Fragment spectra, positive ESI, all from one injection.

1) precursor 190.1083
strong (>30%): 98.0605 [C5H8NO+ (C3H8O3 lost)] 130.0864 [C6H12NO2+ (C2H4O2 lost)] 149.0235 158.0813 [C7H12NO3+ (CH4O lost)] 190.1074 [C8H16NO4+ precursor]
medium (5-30%): 83.0497 [C5H7O+] 84.0450 [C4H6NO+] 85.0290 [C4H5O2+] 85.0654 [C5H9O+] 87.0447 [C4H7O2+] 111.0444 [C6H7O2+ (C2H9NO2 lost)] 128.0708 [C6H10NO2+ (C2H6O2 lost)] 145.0649 145.1012 161.0597 161.0962 167.9772 170.0813 172.0968 [C8H14NO3+ (H2O lost)] 188.0710 188.0918 188.1073
Interpretation: Composition C8H16NO4+; not identified further. Confidence 1.00. Retention 2.4 min.

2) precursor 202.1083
strong (>30%): 72.0815 [C4H10N+] 75.0447 [C3H7O2+] 83.0497 [C5H7O+] 84.0450 [C4H6NO+] 86.0970 [C5H12N+] 98.0605 [C5H8NO+] 99.0445 [C5H7O2+] 111.0444 [C6H7O2+ (C3H9NO2 lost)] 126.0552 [C6H8NO2+ (C3H8O2 lost)] 138.0550 [C7H8NO2+ (C2H8O2 lost)] 140.0706 [C7H10NO2+ (C2H6O2 lost)] 142.0864 [C7H12NO2+ (C2H4O2 lost)] 158.0812 [C7H12NO3+ (C2H4O lost)] 186.0666 200.2374 202.1077 [C9H16NO4+ precursor]
medium (5-30%): 60.0451 [C2H6NO+] 97.0653 [C6H9O+] 125.0600 [C7H9O2+ (C2H7NO2 lost)] 141.0547 [C7H9O3+ (C2H7NO lost)] 182.0814 200.1202
Interpretation: Composition C9H16NO4+; not identified further. Confidence 0.97. Retention 2.4 min.

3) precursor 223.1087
strong (>30%): 120.0811 [C8H10N+] 221.1277 223.1073 [C11H15N2O3+ precursor]
medium (5-30%): 121.0844 136.0759 [C8H10NO+ (C3H5NO2 lost)] 148.0619 149.0235 [C8H5O3+ (C3H10N2 lost)] 177.0549 [C10H9O3+ (CH6N2 lost)] 177.1023 [C10H13N2O+ (CH2O2 lost)] 178.0864 [C10H12NO2+ (CH3NO lost)] 178.1228 204.0658 204.0882 204.1021 204.1240 205.0975 [C11H13N2O2+ (H2O lost)] 206.0817 [C11H12NO3+ (NH3 lost)] 206.1178 221.0917
weak (<5%): 165.0548 [C9H9O3+ (C2H6N2 lost)] 175.0602 179.0808
Interpretation: Likely formula C11H14N2O3 ([M+H]+, ion C11H15N2O3+). Confidence 0.95. Retention 2.6 min.

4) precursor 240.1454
strong (>30%): 99.0445 [C5H7O2+] 127.0392 [C6H7O3+] 159.0653 [C7H11O4+ (C2H11NO2 lost)] 191.0915 [C8H15O5+ (CH7NO lost)] 238.1437 238.1804
medium (5-30%): 81.0341 [C5H5O+] 87.0446 [C4H7O2+] 89.0603 [C4H9O2+] 113.0601 [C6H9O2+] 120.0811 138.0915 141.0548 [C7H9O3+ (C2H13NO3 lost)] 173.0810 [C8H13O4+ (CH9NO2 lost)] 194.0814 221.0911 221.1281 222.0764 222.1127 222.1490 223.1069 238.1072
Interpretation: Composition C9H22NO6+; not identified further. Confidence 1.00. Retention 2.6 min.

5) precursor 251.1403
strong (>30%): 146.0601 [C9H8NO+] 234.1125 [C13H16NO3+ (NH3 lost)] 251.1384 [C13H19N2O3+ precursor]
medium (5-30%): 88.0399 [C3H6NO2+] 206.0814 [C11H12NO3+ (C2H7N lost)] 232.0966 232.1334 233.0923 233.1280 [C13H17N2O2+ (H2O lost)] 234.0762 249.1229 249.1603
weak (<5%): 113.0599 [C6H9O2+] 147.0634 161.0962 [C11H13O+ (C2H6N2O2 lost)] 176.1071 [C11H14NO+ (C2H5NO2 lost)] 178.0865 [C10H12NO2+ (C3H7NO lost)] 190.0864 [C11H12NO2+ (C2H7NO lost)] 204.1019 [C12H14NO2+ (CH5NO lost)] 206.1178 [C12H16NO2+ (CH3NO lost)] 207.1132 [C11H15N2O2+ (C2H4O lost)] 235.1080 [C12H15N2O3+ (CH4 lost)]
Interpretation: Composition C13H19N2O3+; not identified further. Confidence 0.98. Retention 2.7 min.

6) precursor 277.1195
strong (>30%): 149.0235 [C8H5O3+] 176.0919 231.1130 [C13H15N2O2+ (CH2O2 lost)] 259.1075 [C14H15N2O3+ (H2O lost)] 277.1184 [C14H17N2O4+ precursor]
medium (5-30%): 70.0658 [C4H8N+] 74.0608 [C3H8NO+] 84.0450 [C4H6NO+] 116.0709 [C5H10NO2+] 144.0657 [C6H10NO3+] 152.0707 [C8H10NO2+] 232.0967 [C13H14NO3+ (CH3NO lost)] 232.1320 233.1277 260.0905 260.1269 261.1233 275.1393 275.1743
weak (<5%): 110.0605 [C6H8NO+] 188.1069 [C12H14NO+ (C2H3NO3 lost)] 260.1097
Interpretation: Composition C14H17N2O4+; not identified further. Confidence 0.99. Retention 2.7 min.

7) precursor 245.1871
strong (>30%): 114.0917 [C6H12NO+] 228.1596 [C12H22NO3+ (NH3 lost)] 229.0973 245.1863 [C12H25N2O3+ precursor]
medium (5-30%): 86.0971 [C5H12N+] 100.1126 [C6H14N+] 102.0918 [C5H12NO+] 132.1021 [C6H14NO2+] 200.0707 201.0912 227.1756 [C12H23N2O2+ (H2O lost)] 229.1631
weak (<5%): 96.0813 [C6H10N+] 110.0604 [C6H8NO+] 111.0445 [C6H7O2+] 152.0708 154.0864 173.0965 199.0755 201.1023 226.1077 243.1809
Interpretation: Likely formula C12H24N2O3 ([M+H]+, ion C12H25N2O3+). Confidence 0.96. Retention 2.7 min.
Candidates for C12H24N2O3 [M+H]+, with the chance of each: 0.10 N-(6-aminohexanoyl)-6-aminohexanoic acid, NCCCCCC(=O)NCCCCCC(=O)O; 0.90 something else

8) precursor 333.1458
strong (>30%): 315.1342 [C17H19N2O4+ (H2O lost)] 333.1453 [C17H21N2O5+ precursor]
medium (5-30%): 130.0865 [C6H12NO2+] 255.1135 [C15H15N2O2+ (C2H6O3 lost)] 273.1239 [C15H17N2O3+ (C2H4O2 lost)] 287.1410 [C16H19N2O3+ (CH2O2 lost)] 289.1199 [C15H17N2O4+ (C2H4O lost)] 301.1190 [C16H17N2O4+ (CH4O lost)] 301.1511 316.1390 317.1145 [C16H17N2O5+ (CH4 lost)] 331.1665
weak (<5%): 83.0497 [C5H7O+] 86.0970 [C5H12N+] 110.0601 [C6H8NO+] 126.0553 [C6H8NO2+] 138.0550 [C7H8NO2+] 152.0709 [C8H10NO2+] 302.1231 315.0984 316.1186 [C17H18NO5+ (NH3 lost)] 317.1500
Interpretation: Best ion formula, uncertain: C17H21N2O5+. Confidence 0.89. Retention 2.7 min.

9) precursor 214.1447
strong (>30%): 214.1440 [C11H20NO3+ precursor]
medium (5-30%): 119.0859 [C9H11+ (C2H9NO3 lost)] 133.1014 [C10H13+ (CH7NO3 lost)] 136.1122 [C9H14N+ (C2H6O3 lost)] 142.0864 [C7H12NO2+ (C4H8O lost)] 154.1228 [C9H16NO+ (C2H4O2 lost)] 196.1334 [C11H18NO2+ (H2O lost)] 212.1284 212.1648
weak (<5%): 84.0450 [C4H6NO+] 86.0971 [C5H12N+] 111.0445 [C6H7O2+] 153.0548 154.0501 154.0863 [C8H12NO2+ (C3H8O lost)] 167.0705 169.1016 172.0606 185.0965 187.0757 196.0609 196.0970
Interpretation: Composition C11H20NO3+; not identified further. Confidence 0.98. Retention 2.8 min.

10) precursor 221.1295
strong (>30%): 221.1280 [C12H17N2O2+ precursor]
medium (5-30%): 91.0548 [C7H7+] 149.0234 176.1071 [C11H14NO+ (CH3NO lost)] 177.0548 202.0864 203.1179 [C12H15N2O+ (H2O lost)] 204.1022 [C12H14NO2+ (NH3 lost)] 219.1127 219.1474
weak (<5%): 160.0757 [C10H10NO+ (C2H7NO lost)] 162.0915 [C10H12NO+ (C2H5NO lost)] 174.0916 [C11H12NO+ (CH5NO lost)] 175.0756 [C11H11O2+ (CH6N2 lost)] 175.1230 [C11H15N2+ (CH2O2 lost)] 177.0912 [C11H13O2+ (CH4N2 lost)] 177.1024 [C10H13N2O+ (C2H4O lost)] 203.0704 203.0817 204.0657 205.1332 219.1581
Interpretation: Composition C12H17N2O2+; not identified further. Confidence 0.97. Retention 2.8 min.

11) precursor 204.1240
strong (>30%): 86.0970 [C5H12N+] 126.0552 [C6H8NO2+ (C3H10O2 lost)] 126.0916 [C7H12NO+ (C2H6O3 lost)] 129.0912 [C7H13O2+ (C2H5NO2 lost)] 138.0551 [C7H8NO2+ (C2H10O2 lost)] 141.0910 [C8H13O2+ (CH5NO2 lost)] 149.0234 154.0863 [C8H12NO2+ (CH6O2 lost)] 159.0805 169.0860 [C9H13O3+ (H2O + NH3 lost)] 204.1231 [C9H18NO4+ precursor]
medium (5-30%): 83.0497 [C5H7O+] 99.0445 [C5H7O2+] 111.0444 [C6H7O2+ (C3H11NO2 lost)] 131.0856 147.0805 158.1176 [C8H16NO2+ (CH2O2 lost)] 163.1119 178.0500 187.0966 [C9H15O4+ (NH3 lost)] 202.1077 202.1228
Interpretation: Composition C9H18NO4+; not identified further. Confidence 1.00. Retention 2.9 min.

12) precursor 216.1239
strong (>30%): 98.0605 [C5H8NO+] 113.0600 [C6H9O2+] 125.0599 [C7H9O2+ (C3H9NO2 lost)] 140.0706 [C7H10NO2+ (C3H8O2 lost)] 156.1020 [C8H14NO2+ (C2H4O2 lost)] 184.0969 [C9H14NO3+ (CH4O lost)] 216.1244 [C10H18NO4+ precursor]
medium (5-30%): 83.0497 [C5H7O+] 85.0653 [C5H9O+] 97.0653 [C6H9O+] 111.0444 [C6H7O2+] 114.0916 [C6H12NO+] 124.0759 [C7H10NO+ (C3H8O3 lost)] 141.0743 142.0863 [C7H12NO2+ (C3H6O2 lost)] 155.0704 [C8H11O3+ (C2H7NO lost)] 157.0860 [C8H13O3+ (C2H5NO lost)] 166.0863 [C9H12NO2+ (CH6O2 lost)] 171.0806 172.0967 [C8H14NO3+ (C2H4O lost)] 189.0909 214.1437
Interpretation: Composition C10H18NO4+; not identified further. Confidence 1.00. Retention 2.9 min.

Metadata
Listed for the study as a whole: Synechococcus, environmental samples
Instrument: Q Exactive HF-X
Preparation in this study: Solid-phase extracted (PPL) marine DOM samples; LC-MS/MS on Q Exactive HF-X, positive ionisation, MS2 acquisition.
Method: positive mode, MS2, Q Exactive HF-X
Dataset: DOM Interlab-LCMS 2021 - lab 18
